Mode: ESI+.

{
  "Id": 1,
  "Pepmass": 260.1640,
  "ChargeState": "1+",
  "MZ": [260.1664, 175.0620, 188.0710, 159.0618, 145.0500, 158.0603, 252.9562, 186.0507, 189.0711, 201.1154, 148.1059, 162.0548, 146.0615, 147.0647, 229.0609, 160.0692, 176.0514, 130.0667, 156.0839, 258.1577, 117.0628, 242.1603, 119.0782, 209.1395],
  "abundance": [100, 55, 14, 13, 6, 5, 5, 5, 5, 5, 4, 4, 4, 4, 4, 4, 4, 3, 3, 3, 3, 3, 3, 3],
  "ion": ["C16H22NO2+ precursor", "", "C11H10NO2+ (loss of C5H12)", "", "", "C10H8NO+", "", "", "", "", "", "C9H8NO2+ (loss of C7H14)", "C9H8NO+", "", "", "", "", "C9H8N+", "", "", "", "", "", ""]
}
C16H22NO2+; most likely C16H21NO2 as [M+H]+. No structure assigned. Confidence 0.93. Retention 3.3 min.
Chance of each structure for C16H21NO2 [M+H]+: 2-heptyl-3-hydroxy-4(1H)-Quinolone, CCCCCCCc1nc2ccccc2c(O)c1O, p=31%; something else, p=69%

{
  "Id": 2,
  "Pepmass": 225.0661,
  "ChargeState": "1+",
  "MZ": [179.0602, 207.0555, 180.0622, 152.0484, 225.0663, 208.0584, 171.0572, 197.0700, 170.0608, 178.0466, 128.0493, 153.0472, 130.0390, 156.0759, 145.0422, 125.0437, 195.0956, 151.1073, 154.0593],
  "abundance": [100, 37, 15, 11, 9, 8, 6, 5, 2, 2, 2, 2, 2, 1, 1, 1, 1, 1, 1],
  "ion": ["C12H7N2+ (loss of CH2O2)", "C13H7N2O+ (loss of H2O)", "", "C11H6N+ (loss of C2H3NO2)", "C13H9N2O2+ precursor", "", "C10H7N2O+ (loss of C3H2O)", "C12H9N2O+ (loss of CO)", "", "", "", "", "", "", "", "", "", "", ""]
}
[M+H]+ of C13H8N2O2: phenazine-1-carboxylic acid, O=C(O)c1cccc2nc3ccccc3nc12. Class: Diazanaphthalenes. Confidence 0.95. Retention 3.3 min.
Chance of each structure for C13H8N2O2 [M+H]+: phenazine-1-carboxylic acid, O=C(O)c1cccc2nc3ccccc3nc12, p=95%; something else, p=5%

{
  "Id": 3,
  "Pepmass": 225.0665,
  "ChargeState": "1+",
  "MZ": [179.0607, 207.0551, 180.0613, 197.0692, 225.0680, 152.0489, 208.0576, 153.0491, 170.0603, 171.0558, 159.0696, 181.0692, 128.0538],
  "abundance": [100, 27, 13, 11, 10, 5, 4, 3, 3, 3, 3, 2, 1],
  "ion": ["C12H7N2+ (loss of CH2O2)", "C13H7N2O+ (loss of H2O)", "", "C12H9N2O+ (loss of CO)", "C13H9N2O2+ precursor", "C11H6N+ (loss of C2H3NO2)", "", "", "", "", "", "", ""]
}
[M+H]+ of C13H8N2O2: phenazine-1-carboxylic acid, O=C(O)c1cccc2nc3ccccc3nc12. Class: Diazanaphthalenes. Confidence 0.95. Retention 3.4 min.
Chance of each structure for C13H8N2O2 [M+H]+: phenazine-1-carboxylic acid, O=C(O)c1cccc2nc3ccccc3nc12, p=95%; something else, p=5%

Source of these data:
Sample origin: Pseudomonas aeruginosa
MS platform: microTOF LC
Genotype: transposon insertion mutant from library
Extract: ethyl acetate/methanol
Strain: PA14
Dataset: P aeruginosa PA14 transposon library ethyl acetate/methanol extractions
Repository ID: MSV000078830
